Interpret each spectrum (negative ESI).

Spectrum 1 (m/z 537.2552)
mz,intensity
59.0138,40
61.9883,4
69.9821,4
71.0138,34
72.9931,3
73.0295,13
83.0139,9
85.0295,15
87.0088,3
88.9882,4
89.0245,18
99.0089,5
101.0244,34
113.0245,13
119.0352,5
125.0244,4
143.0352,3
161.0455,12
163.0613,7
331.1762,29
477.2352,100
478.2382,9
Ion formula C24H41O13-; adduct and structure open. Confidence 1.00. CE 27.5.
Assigned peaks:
- 59.0138: C2H3O2-
- 71.0138: C3H3O2-
- 73.0295: C3H5O2-
- 83.0139: C4H3O2-
- 85.0295: C4H5O2-
- 89.0245: C3H5O3-
- 99.0089: C4H3O3-
- 101.0244: C4H5O3-
- 113.0245: C5H5O3-
- 119.0352: C4H7O4-
- 161.0455: C6H9O5-
- 163.0613: C6H11O5-
- 331.1762: C16H27O7-
- 477.2352: C22H37O11-

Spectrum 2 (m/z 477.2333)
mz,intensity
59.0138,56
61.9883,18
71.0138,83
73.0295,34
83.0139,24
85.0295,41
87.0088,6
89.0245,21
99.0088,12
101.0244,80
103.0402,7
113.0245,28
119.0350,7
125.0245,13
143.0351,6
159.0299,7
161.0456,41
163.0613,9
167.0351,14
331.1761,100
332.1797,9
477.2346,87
Ion formula C22H37O11-; adduct and structure open. Class: Prenol lipids. Confidence 1.00. CE 27.5.
Assigned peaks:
- 59.0138: C2H3O2-
- 71.0138: C3H3O2-
- 73.0295: C3H5O2-
- 83.0139: C4H3O2-
- 85.0295: C4H5O2-
- 87.0088: C3H3O3-
- 89.0245: C3H5O3-
- 99.0088: C4H3O3-
- 101.0244: C4H5O3-
- 103.0402: C4H7O3-
- 113.0245: C5H5O3-
- 119.0350: C4H7O4-
- 125.0245: C6H5O3-
- 143.0351: C6H7O4-
- 159.0299: C6H7O5-
- 161.0456: C6H9O5-
- 163.0613: C6H11O5-
- 167.0351: C8H7O4-
- 331.1761: C16H27O7-
- 477.2346: C22H37O11- (precursor)

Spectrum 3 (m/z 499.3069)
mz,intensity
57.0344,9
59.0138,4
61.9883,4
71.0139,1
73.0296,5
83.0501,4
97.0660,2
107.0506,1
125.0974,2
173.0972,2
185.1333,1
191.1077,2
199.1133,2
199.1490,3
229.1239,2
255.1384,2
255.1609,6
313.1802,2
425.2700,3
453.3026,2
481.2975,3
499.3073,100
Ion formula C30H43O6-; adduct and structure open. Confidence 1.00. CE 27.5.
Assigned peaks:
- 57.0344: C3H5O-
- 59.0138: C2H3O2-
- 71.0139: C3H3O2-
- 73.0296: C3H5O2-
- 83.0501: C5H7O-
- 97.0660: C6H9O-
- 107.0506: C7H7O-
- 125.0974: C8H13O-
- 173.0972: C12H13O-
- 185.1333: C14H17-
- 191.1077: C12H15O2-
- 199.1133: C14H15O-
- 199.1490: C15H19-
- 229.1239: C15H17O2-
- 255.1609: C14H23O4-
- 425.2700: C27H37O4-
- 453.3026: C29H41O4-
- 481.2975: C30H41O5-
- 499.3073: C30H43O6- (precursor)

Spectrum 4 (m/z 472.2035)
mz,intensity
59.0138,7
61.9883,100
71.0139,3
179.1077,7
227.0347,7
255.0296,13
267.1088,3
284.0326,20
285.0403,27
No confident match or formula. CE 27.5.

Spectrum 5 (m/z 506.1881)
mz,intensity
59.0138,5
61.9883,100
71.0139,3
Precursor ion composition C21H32NO13-; no structure assigned. CE 27.5.
Assigned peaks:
- 59.0138: C2H3O2-

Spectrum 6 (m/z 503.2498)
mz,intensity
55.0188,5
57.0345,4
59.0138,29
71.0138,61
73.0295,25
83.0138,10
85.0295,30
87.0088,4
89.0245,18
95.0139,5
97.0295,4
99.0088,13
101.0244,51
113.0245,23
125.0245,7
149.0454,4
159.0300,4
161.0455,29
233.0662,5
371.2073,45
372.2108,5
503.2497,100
C24H39O11-; most likely C24H40O11 as [M-H]-. No structure assigned. Confidence 0.99. CE 27.5.
Assigned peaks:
- 55.0188: C3H3O-
- 57.0345: C3H5O-
- 59.0138: C2H3O2-
- 71.0138: C3H3O2-
- 73.0295: C3H5O2-
- 83.0138: C4H3O2-
- 85.0295: C4H5O2-
- 87.0088: C3H3O3-
- 89.0245: C3H5O3-
- 95.0139: C5H3O2-
- 97.0295: C5H5O2-
- 99.0088: C4H3O3-
- 101.0244: C4H5O3-
- 113.0245: C5H5O3-
- 125.0245: C6H5O3-
- 149.0454: C5H9O5-
- 159.0300: C6H7O5-
- 161.0455: C6H9O5-
- 503.2497: C24H39O11- (precursor)

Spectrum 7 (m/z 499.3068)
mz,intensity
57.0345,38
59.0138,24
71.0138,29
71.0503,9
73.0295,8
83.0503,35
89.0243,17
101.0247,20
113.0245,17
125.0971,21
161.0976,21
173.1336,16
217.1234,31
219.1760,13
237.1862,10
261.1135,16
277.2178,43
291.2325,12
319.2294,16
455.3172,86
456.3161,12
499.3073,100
Ion formula C30H43O6-; adduct and structure open. Confidence 0.99. CE 27.5.
Assigned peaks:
- 57.0345: C3H5O-
- 59.0138: C2H3O2-
- 71.0138: C3H3O2-
- 71.0503: C4H7O-
- 73.0295: C3H5O2-
- 83.0503: C5H7O-
- 89.0243: C3H5O3-
- 101.0247: C4H5O3-
- 113.0245: C5H5O3-
- 125.0971: C8H13O-
- 161.0976: C11H13O-
- 173.1336: C13H17-
- 217.1234: C14H17O2-
- 219.1760: C15H23O-
- 237.1862: C15H25O2-
- 261.1135: C15H17O4-
- 277.2178: C18H29O2-
- 319.2294: C20H31O3-
- 455.3172: C29H43O4-
- 499.3073: C30H43O6- (precursor)

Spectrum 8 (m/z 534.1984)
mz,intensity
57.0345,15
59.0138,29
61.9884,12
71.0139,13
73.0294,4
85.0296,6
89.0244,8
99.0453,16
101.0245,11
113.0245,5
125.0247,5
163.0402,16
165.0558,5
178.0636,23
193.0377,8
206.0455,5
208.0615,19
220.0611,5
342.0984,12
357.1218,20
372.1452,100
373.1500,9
Ion formula C26H32NO11-; adduct and structure open. Confidence 1.00. CE 27.5.
Assigned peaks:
- 57.0345: C3H5O-
- 59.0138: C2H3O2-
- 71.0139: C3H3O2-
- 73.0294: C3H5O2-
- 85.0296: C4H5O2-
- 89.0244: C3H5O3-
- 99.0453: C5H7O2-
- 101.0245: C4H5O3-
- 113.0245: C5H5O3-
- 125.0247: C6H5O3-
- 163.0402: C9H7O3-
- 165.0558: C9H9O3-
- 178.0636: C10H10O3-•
- 206.0455: C10H8NO4-
- 208.0615: C10H10NO4-
- 342.0984: C18H16NO6-
- 357.1218: C19H19NO6-•
- 372.1452: C20H22NO6-

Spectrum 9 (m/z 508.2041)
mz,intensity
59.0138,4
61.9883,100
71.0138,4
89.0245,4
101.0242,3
Formula only (level 4): ion C21H34NO13-; adduct uncertain. CE 27.5.
Assigned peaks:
- 59.0138: C2H3O2-
- 71.0138: C3H3O2-
- 89.0245: C3H5O3-

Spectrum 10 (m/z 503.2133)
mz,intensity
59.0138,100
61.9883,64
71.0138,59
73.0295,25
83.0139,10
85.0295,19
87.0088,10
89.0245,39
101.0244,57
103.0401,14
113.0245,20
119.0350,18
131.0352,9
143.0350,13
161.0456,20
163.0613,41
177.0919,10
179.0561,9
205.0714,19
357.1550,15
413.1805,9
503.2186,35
Ion formula C23H35O12-; adduct and structure open. Confidence 1.00. CE 27.5.
Assigned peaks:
- 59.0138: C2H3O2-
- 71.0138: C3H3O2-
- 73.0295: C3H5O2-
- 83.0139: C4H3O2-
- 85.0295: C4H5O2-
- 87.0088: C3H3O3-
- 89.0245: C3H5O3-
- 101.0244: C4H5O3-
- 103.0401: C4H7O3-
- 113.0245: C5H5O3-
- 119.0350: C4H7O4-
- 131.0352: C5H7O4-
- 143.0350: C6H7O4-
- 161.0456: C6H9O5-
- 163.0613: C6H11O5-
- 177.0919: C11H13O2-
- 179.0561: C6H11O6-
- 205.0714: C8H13O6-
- 503.2186: C23H35O12- (precursor)

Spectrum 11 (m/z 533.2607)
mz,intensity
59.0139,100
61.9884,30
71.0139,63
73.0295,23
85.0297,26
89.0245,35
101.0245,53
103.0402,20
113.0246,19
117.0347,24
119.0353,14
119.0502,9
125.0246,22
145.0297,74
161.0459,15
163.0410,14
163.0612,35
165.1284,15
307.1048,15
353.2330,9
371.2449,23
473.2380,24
Ion formula C25H41O12-; adduct and structure open. Confidence 0.99. CE 27.5.
Assigned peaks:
- 59.0139: C2H3O2-
- 71.0139: C3H3O2-
- 73.0295: C3H5O2-
- 85.0297: C4H5O2-
- 89.0245: C3H5O3-
- 101.0245: C4H5O3-
- 103.0402: C4H7O3-
- 113.0246: C5H5O3-
- 117.0347: C8H5O-
- 119.0353: C4H7O4-
- 119.0502: C8H7O-
- 125.0246: C6H5O3-
- 145.0297: C9H5O2-
- 161.0459: C6H9O5-
- 163.0410: C9H7O3-
- 163.0612: C6H11O5-
- 165.1284: C11H17O-
- 307.1048: C12H19O9-
- 371.2449: C20H35O6-

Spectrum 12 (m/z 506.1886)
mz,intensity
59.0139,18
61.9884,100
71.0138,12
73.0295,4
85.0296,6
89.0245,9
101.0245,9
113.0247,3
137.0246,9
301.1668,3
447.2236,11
Formula only (level 4): ion C21H32NO13-; adduct uncertain. CE 27.5.
Assigned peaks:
- 59.0139: C2H3O2-
- 71.0138: C3H3O2-
- 73.0295: C3H5O2-
- 85.0296: C4H5O2-
- 89.0245: C3H5O3-
- 101.0245: C4H5O3-
- 137.0246: C7H5O3-

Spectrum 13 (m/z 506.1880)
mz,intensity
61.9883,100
Precursor ion composition C21H32NO13-; no structure assigned. CE 27.5.

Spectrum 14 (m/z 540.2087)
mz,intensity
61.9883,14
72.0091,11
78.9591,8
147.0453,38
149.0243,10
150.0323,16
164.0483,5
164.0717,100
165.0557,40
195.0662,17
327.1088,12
Not annotated. CE 27.5.

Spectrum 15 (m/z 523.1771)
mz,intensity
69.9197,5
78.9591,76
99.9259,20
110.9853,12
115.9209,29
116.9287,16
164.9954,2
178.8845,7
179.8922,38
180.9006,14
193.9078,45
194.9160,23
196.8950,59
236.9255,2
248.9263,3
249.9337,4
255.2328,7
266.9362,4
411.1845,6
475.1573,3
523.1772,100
Unknown. CE 27.5.

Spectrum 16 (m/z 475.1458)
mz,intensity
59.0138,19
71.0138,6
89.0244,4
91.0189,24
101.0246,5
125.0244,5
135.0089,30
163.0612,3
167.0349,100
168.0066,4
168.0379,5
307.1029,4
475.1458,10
C20H27O13-; most likely C20H28O13 as [M-H]-. No structure assigned. Class: Organooxygen compounds. Confidence 0.98. CE 27.5.
Assigned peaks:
- 59.0138: C2H3O2-
- 71.0138: C3H3O2-
- 101.0246: C4H5O3-
- 125.0244: C6H5O3-
- 167.0349: C8H7O4-
- 475.1458: C20H27O13- (precursor)

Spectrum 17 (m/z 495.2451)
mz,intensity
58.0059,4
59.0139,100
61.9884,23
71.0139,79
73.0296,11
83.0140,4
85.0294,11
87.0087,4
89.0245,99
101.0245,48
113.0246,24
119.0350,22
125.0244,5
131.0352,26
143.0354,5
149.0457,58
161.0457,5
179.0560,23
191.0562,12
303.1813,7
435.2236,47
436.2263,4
Ion formula C22H39O12-; adduct and structure open. Confidence 1.00. CE 27.5.
Assigned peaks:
- 59.0139: C2H3O2-
- 71.0139: C3H3O2-
- 73.0296: C3H5O2-
- 83.0140: C4H3O2-
- 85.0294: C4H5O2-
- 89.0245: C3H5O3-
- 101.0245: C4H5O3-
- 113.0246: C5H5O3-
- 119.0350: C4H7O4-
- 125.0244: C6H5O3-
- 131.0352: C5H7O4-
- 143.0354: C6H7O4-
- 149.0457: C5H9O5-
- 161.0457: C6H9O5-
- 179.0560: C6H11O6-
- 191.0562: C7H11O6-
- 303.1813: C15H27O6-
- 435.2236: C20H35O10-

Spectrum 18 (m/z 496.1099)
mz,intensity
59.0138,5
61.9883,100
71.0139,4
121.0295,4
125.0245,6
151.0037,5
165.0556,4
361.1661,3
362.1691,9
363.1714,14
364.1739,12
No annotation. CE 27.5.

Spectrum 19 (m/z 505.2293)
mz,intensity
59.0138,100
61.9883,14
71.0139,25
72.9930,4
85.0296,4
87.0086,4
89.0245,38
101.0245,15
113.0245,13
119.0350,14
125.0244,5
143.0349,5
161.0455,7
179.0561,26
Ion formula C23H37O12-; adduct and structure open. Confidence 0.99. CE 27.5.
Assigned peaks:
- 59.0138: C2H3O2-
- 71.0139: C3H3O2-
- 72.9930: C2HO3-
- 89.0245: C3H5O3-
- 101.0245: C4H5O3-
- 113.0245: C5H5O3-
- 119.0350: C4H7O4-
- 125.0244: C6H5O3-
- 143.0349: C6H7O4-
- 161.0455: C6H9O5-
- 179.0561: C6H11O6-

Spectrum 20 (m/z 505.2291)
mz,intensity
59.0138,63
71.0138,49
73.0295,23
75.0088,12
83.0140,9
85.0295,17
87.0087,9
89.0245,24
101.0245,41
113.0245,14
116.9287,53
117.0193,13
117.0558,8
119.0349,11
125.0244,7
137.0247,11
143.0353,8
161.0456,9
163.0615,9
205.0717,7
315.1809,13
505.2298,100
C23H37O12-; most likely C23H38O12 as [M-H]-. No structure assigned. Confidence 0.93. CE 27.5.
Assigned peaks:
- 59.0138: C2H3O2-
- 71.0138: C3H3O2-
- 73.0295: C3H5O2-
- 75.0088: C2H3O3-
- 83.0140: C4H3O2-
- 85.0295: C4H5O2-
- 87.0087: C3H3O3-
- 89.0245: C3H5O3-
- 101.0245: C4H5O3-
- 113.0245: C5H5O3-
- 117.0193: C4H5O4-
- 117.0558: C5H9O3-
- 119.0349: C4H7O4-
- 125.0244: C6H5O3-
- 137.0247: C7H5O3-
- 143.0353: C6H7O4-
- 161.0456: C6H9O5-
- 163.0615: C6H11O5-
- 205.0717: C8H13O6-
- 505.2298: C23H37O12- (precursor)

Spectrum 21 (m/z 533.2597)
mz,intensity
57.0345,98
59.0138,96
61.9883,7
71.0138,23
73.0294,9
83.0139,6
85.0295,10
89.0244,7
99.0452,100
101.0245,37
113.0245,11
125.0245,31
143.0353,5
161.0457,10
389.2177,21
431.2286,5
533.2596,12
C25H41O12-; most likely C25H42O12 as [M-H]-. No structure assigned. Confidence 0.99. CE 27.5.
Assigned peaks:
- 57.0345: C3H5O-
- 59.0138: C2H3O2-
- 71.0138: C3H3O2-
- 73.0294: C3H5O2-
- 83.0139: C4H3O2-
- 85.0295: C4H5O2-
- 89.0244: C3H5O3-
- 99.0452: C5H7O2-
- 101.0245: C4H5O3-
- 113.0245: C5H5O3-
- 125.0245: C6H5O3-
- 143.0353: C6H7O4-
- 161.0457: C6H9O5-
- 431.2286: C21H35O9-
- 533.2596: C25H41O12- (precursor)

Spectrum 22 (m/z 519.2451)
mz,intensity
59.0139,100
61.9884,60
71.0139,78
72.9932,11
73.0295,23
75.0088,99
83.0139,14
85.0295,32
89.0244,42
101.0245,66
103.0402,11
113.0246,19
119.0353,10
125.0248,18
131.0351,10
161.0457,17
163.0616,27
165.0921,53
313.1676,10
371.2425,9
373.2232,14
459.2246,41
Ion formula C24H39O12-; adduct and structure open. Confidence 1.00. CE 27.5.
Assigned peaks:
- 59.0139: C2H3O2-
- 71.0139: C3H3O2-
- 72.9932: C2HO3-
- 73.0295: C3H5O2-
- 75.0088: C2H3O3-
- 83.0139: C4H3O2-
- 85.0295: C4H5O2-
- 89.0244: C3H5O3-
- 101.0245: C4H5O3-
- 103.0402: C4H7O3-
- 113.0246: C5H5O3-
- 119.0353: C4H7O4-
- 125.0248: C6H5O3-
- 131.0351: C5H7O4-
- 161.0457: C6H9O5-
- 163.0616: C6H11O5-
- 165.0921: C10H13O2-
- 373.2232: C19H33O7-
- 459.2246: C22H35O10-

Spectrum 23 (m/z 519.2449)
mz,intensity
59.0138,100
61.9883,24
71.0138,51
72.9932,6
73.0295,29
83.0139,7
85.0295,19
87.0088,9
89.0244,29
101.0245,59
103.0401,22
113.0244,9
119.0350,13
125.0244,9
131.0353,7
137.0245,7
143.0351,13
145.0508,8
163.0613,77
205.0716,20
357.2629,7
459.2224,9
Ion formula C24H39O12-; adduct and structure open. Confidence 1.00. CE 27.5.
Assigned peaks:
- 59.0138: C2H3O2-
- 71.0138: C3H3O2-
- 72.9932: C2HO3-
- 73.0295: C3H5O2-
- 83.0139: C4H3O2-
- 85.0295: C4H5O2-
- 87.0088: C3H3O3-
- 89.0244: C3H5O3-
- 101.0245: C4H5O3-
- 103.0401: C4H7O3-
- 113.0244: C5H5O3-
- 119.0350: C4H7O4-
- 125.0244: C6H5O3-
- 131.0353: C5H7O4-
- 137.0245: C7H5O3-
- 143.0351: C6H7O4-
- 145.0508: C6H9O4-
- 163.0613: C6H11O5-
- 205.0716: C8H13O6-

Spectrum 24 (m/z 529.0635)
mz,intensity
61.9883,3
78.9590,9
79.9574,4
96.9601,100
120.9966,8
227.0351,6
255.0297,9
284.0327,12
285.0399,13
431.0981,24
No annotation. CE 27.5.

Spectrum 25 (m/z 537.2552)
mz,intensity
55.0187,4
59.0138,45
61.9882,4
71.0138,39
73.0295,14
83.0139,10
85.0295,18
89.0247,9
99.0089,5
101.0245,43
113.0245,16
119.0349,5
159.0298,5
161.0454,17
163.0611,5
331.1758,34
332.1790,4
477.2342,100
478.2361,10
Ion formula C24H41O13-; adduct and structure open. Confidence 1.00. CE 27.5.
Assigned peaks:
- 59.0138: C2H3O2-
- 71.0138: C3H3O2-
- 73.0295: C3H5O2-
- 83.0139: C4H3O2-
- 85.0295: C4H5O2-
- 89.0247: C3H5O3-
- 99.0089: C4H3O3-
- 101.0245: C4H5O3-
- 113.0245: C5H5O3-
- 119.0349: C4H7O4-
- 159.0298: C6H7O5-
- 161.0454: C6H9O5-
- 163.0611: C6H11O5-
- 477.2342: C22H37O11-

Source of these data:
Source given for the study: Laurus nobilis
Acquired on: Q Exactive
Data set: Reference metabolome of Laurus nobilis, several tissues, redundant spectra removed
